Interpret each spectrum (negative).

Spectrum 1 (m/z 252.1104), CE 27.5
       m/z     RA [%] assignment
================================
    79.018       12.0  C3HN3-•
   121.030        3.8  C7H5O2-
   122.024       91.9 C4H2N4O-•
   165.029       15.8 C5H3N5O2-•
   166.099        3.9 C8H12N3O- (loss of C2H2N2O2)
   182.094       13.3 C8H12N3O2- (loss of C2H2N2O)
   209.105       25.0 C9H13N4O2- (loss of HNCO)
   252.110      100.0 C10H14N5O3- (precursor)
Call: C10H14N5O3-; most likely C10H15N5O3 as [M-H]-. No structure assigned.

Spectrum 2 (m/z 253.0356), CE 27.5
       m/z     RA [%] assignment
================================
    59.014      100.0  C2H3O2-
    87.009       44.8  C3H3O3-
   103.004       43.0  C3H3O4-
   121.030       76.5  C7H5O2-
   130.999       21.9  C4H3O5-
Call: Ion formula C11H9O7-; adduct and structure open.

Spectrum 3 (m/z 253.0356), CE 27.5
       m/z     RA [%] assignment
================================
    59.014        5.4  C2H3O2-
    87.009        7.7  C3H3O3-
   121.030      100.0  C7H5O2-
Call: C11H9O7-; most likely C11H10O7 as [M-H]-. No structure assigned.
Ranked candidates for C11H10O7 [M-H]-: 40% Benzoyl meso-tartaric acid, O=C(OC(C(=O)O)C(O)C(=O)O)c1ccccc1; 4% 4-benzoyloxy-2,3-dihydroxy-4-oxobutanoic acid, O=C(OC(=O)C(O)C(O)C(=O)O)c1ccccc1; 56% something else

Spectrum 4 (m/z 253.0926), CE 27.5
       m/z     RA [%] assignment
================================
    59.014      100.0  C2H3O2-
    71.014       58.7  C3H3O2-
    73.030        9.3  C3H5O2-
    83.014        6.7  C4H3O2-
    85.030       11.5  C4H5O2-
    87.009        7.9  C3H3O3-
    89.024       55.1  C3H5O3-
    95.014        4.8  C5H3O2-
   101.025       59.6  C4H5O3-
   113.025       27.0  C5H5O3-
   119.035       15.7  C4H7O4-
   143.035        6.5  C6H7O4-
   161.046       22.3 C6H9O5- (loss of C3H8O3)
   179.056        8.9 C6H11O6- (loss of C3H6O2)
   253.093       64.9 C9H17O8- (precursor)
Call: Ion formula C9H17O8-; adduct and structure open.

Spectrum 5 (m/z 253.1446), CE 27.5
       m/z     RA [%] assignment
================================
    57.034        4.2   C3H5O-
    59.014       30.0  C2H3O2-
    71.014        4.0  C3H3O2-
    81.035        7.5   C5H5O-
    83.050        9.4   C5H7O-
    85.066        4.0   C5H9O-
    97.066        4.8   C6H9O-
    98.037        5.9
    99.082       18.9  C6H11O-
   101.061        6.1  C5H9O2-
   109.066        5.2   C7H9O-
   111.081       13.1  C7H11O-
   113.097        3.9  C7H13O-
   121.029        5.4  C7H5O2-
   121.066        4.6   C8H9O-
   123.082       19.8  C8H11O-
   125.061        5.5  C7H9O2-
   127.077       41.1 C7H11O2-
   137.061        4.9  C8H9O2-
   137.097        7.7  C9H13O-
   140.084        3.9
   141.056        8.3  C7H9O3-
   141.092       15.7 C8H13O2-
   153.092        4.4 C9H13O2-
   155.108       10.7 C9H15O2- (loss of C5H6O2)
   163.112        4.6 C11H15O- (loss of C3H6O3)
   191.144       90.3 C13H19O- (loss of CH2O3)
   207.139        4.2 C13H19O2- (loss of CH2O2)
   209.155       39.7 C13H21O2- (loss of CO2)
   235.059        7.6
   235.134       24.8 C14H19O3- (loss of H2O)
   253.145      100.0 C14H21O4- (precursor)
Call: C14H21O4-; most likely C14H22O4 as [M-H]-. No structure assigned.

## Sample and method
Species named by the depositors: Clematis chinensis
Acquired on: Q Exactive
Data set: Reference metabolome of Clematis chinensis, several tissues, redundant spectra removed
